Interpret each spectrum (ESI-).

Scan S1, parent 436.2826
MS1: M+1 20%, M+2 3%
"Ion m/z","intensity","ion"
"436.282","999","C21H43NO6P- (precursor)"
"375.230","31",""
"240.241","41",""
"239.238","271",""
"237.219","22",""
"196.038","268","C5H11NO5P-"
"152.995","43","C3H6O5P-"
"140.011","280","C2H7NO4P-"
"122.000","32","C2H5NO3P-"
"78.958","721","O3P-"
Assignment: The ion is C21H43NO6P-. Class: Glycerophospholipids. RT = 6.3 min Energy setting: 40.

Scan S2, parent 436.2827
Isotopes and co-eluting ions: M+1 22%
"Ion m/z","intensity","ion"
"436.282","999","C21H43NO6P- (precursor)"
"375.233","31",""
"240.240","29",""
"239.237","245",""
"196.037","250","C5H11NO5P-"
"152.996","114",""
"140.011","254","C2H7NO4P-"
"122.000","28","C2H5NO3P-"
"78.958","697","O3P-"
Assignment: The ion is C21H43NO6P-. Class: Glycerophospholipids. RT = 6.4 min Energy setting: 40.

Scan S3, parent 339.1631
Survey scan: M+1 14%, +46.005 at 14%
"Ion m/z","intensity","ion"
"211.007","84",""
"199.006","78","C8H7O4S-"
"197.997","41",""
"197.028","48",""
"184.017","141",""
"183.011","999","C8H7O3S-"
"170.003","51",""
"162.837","34",""
"139.953","37",""
"92.926","54",""
"61.988","42",""
Assignment: Ion C18H27O4S-, likely [M-H]- of C18H28O4S; structure open. Class: Benzene and substituted derivatives. RT = 6.1 min Energy setting: 40.

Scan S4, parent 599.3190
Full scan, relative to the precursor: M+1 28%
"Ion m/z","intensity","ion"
"599.319","999","C27H52O12P- (precursor)"
"591.323","31",""
"315.048","56",""
"303.156","59","C11H28O7P-"
"303.074","170",""
"284.268","77",""
"283.264","633",""
"241.011","254","C6H10O8P-"
"190.861","32",""
"167.190","32",""
"153.020","51",""
"152.995","439","C3H6O5P-"
"96.969","63","H2O4P-"
"78.958","355","O3P-"
Assignment: Fragments are those of a lysophosphatidylinositol. Mass fits LPI 18:0, C27H53O12P, as [M-H]-. RT = 6.6 min Energy setting: 40.

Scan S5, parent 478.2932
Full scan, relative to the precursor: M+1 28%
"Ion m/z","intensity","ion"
"478.293","483","C23H45NO7P- (precursor)"
"282.252","187",""
"281.249","999",""
"255.233","700",""
"253.217","103",""
"224.069","63",""
"196.037","69","C5H11NO5P-"
"152.994","35",""
"140.010","50",""
"78.958","247","O3P-"
Assignment: Lipid: LPE 18:1 (C23H46NO7P, [M-H]-). RT = 6.4 min Energy setting: 40.

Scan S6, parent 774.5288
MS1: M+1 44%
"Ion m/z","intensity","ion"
"774.526","41","C41H77NO10P- (precursor)"
"715.513","143",""
"714.507","380",""
"478.299","31",""
"303.091","48",""
"282.253","47",""
"281.248","65",""
"279.235","31",""
"254.221","119",""
"253.217","999",""
"78.958","65","O3P-"
Assignment: Fragments are those of a phosphatidylcholine. Mass fits PC 16:1_16:1, C40H76NO8P, as [M+HCOO]-. RT = 6.4 min Energy setting: 40.

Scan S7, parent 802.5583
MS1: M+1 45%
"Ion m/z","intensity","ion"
"743.554","254","C42H80O8P- (CHNO2 lost)"
"742.536","754","C41H77NO8P- (C2H4O2 lost)"
"303.114","80","C17H20O3P-"
"303.043","49",""
"282.252","102",""
"281.249","873",""
"279.231","310","C18H31O2-"
"255.233","159",""
"254.221","132",""
"253.217","999",""
"168.042","62","C4H11NO4P-"
"152.998","54",""
"78.958","166","O3P-"
"64.075","49",""
Assignment: Head-group and chain ions give phosphatidylcholine: PC 16:1_18:1, C42H80NO8P, [M+HCOO]-. RT = 6.7 min Energy setting: 40.

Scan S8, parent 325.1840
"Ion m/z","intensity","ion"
"311.979","47",""
"303.093","75",""
"265.150","75",""
"261.184","309","C17H25O2- (CH4OS lost)"
"256.261","47",""
"197.028","70",""
"184.020","98",""
"183.011","999","C8H7O3S-"
"170.004","81",""
"155.988","206","C6H4O3S-•"
"108.020","53",""
"94.923","78",""
"93.034","59","C6H5O-"
"92.927","240",""
Assignment: Ion C18H29O3S-, likely [M-H]- of C18H30O3S; structure open. Class: Benzene and substituted derivatives. RT = 6.1 min Energy setting: 40.
Candidates for C18H30O3S [M-H]-, with the chance of each: 30% Dodecylbenzenesulfonic acid, CCCCCCCCCCCCc1ccc(S(=O)(=O)O)cc1; 10% 4-dodecan-3-ylbenzenesulfonic acid, CCCCCCCCCC(CC)c1ccc(S(=O)(=O)O)cc1; 6% 2-dodecylbenzenesulfonic acid, CCCCCCCCCCCCc1ccccc1S(=O)(=O)O; 54% none of these

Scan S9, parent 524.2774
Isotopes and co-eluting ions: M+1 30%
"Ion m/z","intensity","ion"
"524.273","470","C27H43NO7P- (precursor)"
"329.247","600","C22H33O2-"
"328.241","228",""
"327.231","999","C22H31O2-"
"303.092","438",""
"283.241","230","C21H31-"
"215.076","180",""
"215.035","248",""
"196.037","243","C5H11NO5P-"
"152.996","202","C3H6O5P-"
"78.958","576","O3P-"
Assignment: lysophosphatidylethanolamine; LPE 22:6; C27H44NO7P; [M-H]-. The chain is known only by its carbons and double bonds. RT = 6.3 min Energy setting: 40.

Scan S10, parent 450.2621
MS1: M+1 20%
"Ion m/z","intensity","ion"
"450.262","379","C21H41NO7P- (precursor)"
"254.220","172",""
"253.217","999",""
"227.201","52","C14H27O2-"
"196.038","61",""
"140.012","45","C2H7NO4P-"
"78.958","130","O3P-"
Assignment: Fragments are those of a lysophosphatidylethanolamine. Mass fits LPE 16:1, C21H42NO7P, as [M-H]-. The chain is known only by its carbons and double bonds. RT = 6.2 min Energy setting: 40.

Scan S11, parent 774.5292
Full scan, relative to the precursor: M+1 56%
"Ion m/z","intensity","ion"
"774.531","83","C41H77NO10P- (precursor)"
"715.503","162",""
"714.508","425",""
"282.253","120",""
"281.248","156",""
"279.233","84",""
"254.221","127",""
"253.217","999",""
"227.202","52",""
"168.042","31",""
"78.958","104","O3P-"
Assignment: Level 3: PC 16:1_16:1 | C40H76NO8P | [M+HCOO]-. Double-bond positions are not determined. RT = 6.4 min Energy setting: 40.

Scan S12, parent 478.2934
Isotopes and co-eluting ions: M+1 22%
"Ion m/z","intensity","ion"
"478.292","199","C23H45NO7P- (precursor)"
"283.264","999",""
"282.252","81",""
"281.248","420",""
"255.233","142",""
"253.217","68","C16H29O2-"
"196.038","115",""
"140.012","55","C2H7NO4P-"
"78.958","177","O3P-"
Assignment: LPE 18:1, C23H46NO7P, [M-H]-; lysophosphatidylethanolamine by its class-specific fragments. RT = 6.4 min Energy setting: 40.

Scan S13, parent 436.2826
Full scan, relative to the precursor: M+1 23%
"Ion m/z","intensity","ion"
"436.283","999","C21H43NO6P- (precursor)"
"375.233","29",""
"303.141","24",""
"303.070","36",""
"240.239","30",""
"239.238","236",""
"237.223","23",""
"196.037","237","C5H11NO5P-"
"152.995","190","C3H6O5P-"
"140.011","248","C2H7NO4P-"
"126.053","22",""
"78.958","684","O3P-"
"61.988","27",""
Assignment: The ion is C21H43NO6P-. Class: Glycerophospholipids. RT = 6.5 min Energy setting: 40.

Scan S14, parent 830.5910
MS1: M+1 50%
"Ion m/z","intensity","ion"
"771.575","151","C43H82NO8P-•"
"770.568","418","C43H81NO8P- (C2H4O2 lost)"
"653.541","33",""
"360.195","31",""
"324.920","34",""
"311.168","44",""
"282.253","140",""
"281.248","999","C18H33O2-"
"78.957","122",""
Assignment: Head-group and chain ions give phosphatidylcholine: PC 18:1_18:1, C44H84NO8P, [M+HCOO]-. RT = 6.2 min Energy setting: 40.

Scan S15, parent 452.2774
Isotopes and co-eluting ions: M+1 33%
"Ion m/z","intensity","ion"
"452.276","519","C21H43NO7P- (precursor)"
"309.813","31",""
"256.238","155",""
"255.233","999",""
"255.175","67",""
"196.038","89","C5H11NO5P-"
"140.012","86","C2H7NO4P-"
"78.958","198","O3P-"
Assignment: LPE 16:0, C21H44NO7P, [M-H]-; lysophosphatidylethanolamine by its class-specific fragments. RT = 6.4 min Energy setting: 40.

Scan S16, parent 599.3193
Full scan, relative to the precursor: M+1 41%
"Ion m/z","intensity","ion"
"599.318","999","C27H52O12P- (precursor)"
"369.928","30",""
"315.046","66","C9H16O10P-"
"284.266","104",""
"283.264","635",""
"283.198","47",""
"241.011","256",""
"165.157","32",""
"152.995","571","C3H6O5P-"
"152.968","38",""
"96.968","87",""
"92.926","26",""
"78.958","387","O3P-"
Assignment: Lipid: LPI 18:0 (C27H53O12P, [M-H]-). RT = 6.5 min Energy setting: 40.

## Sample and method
Sample origin: Homo sapiens
Instrument: Thermo Orbitrap Exploris 120
Sample metadata: material: whole blood; method: negative ion mode, C18; chromatography: Reversed phase; ACQUITY UPLC BEH C18 (100 x 2.1mm,1.7um)
Project: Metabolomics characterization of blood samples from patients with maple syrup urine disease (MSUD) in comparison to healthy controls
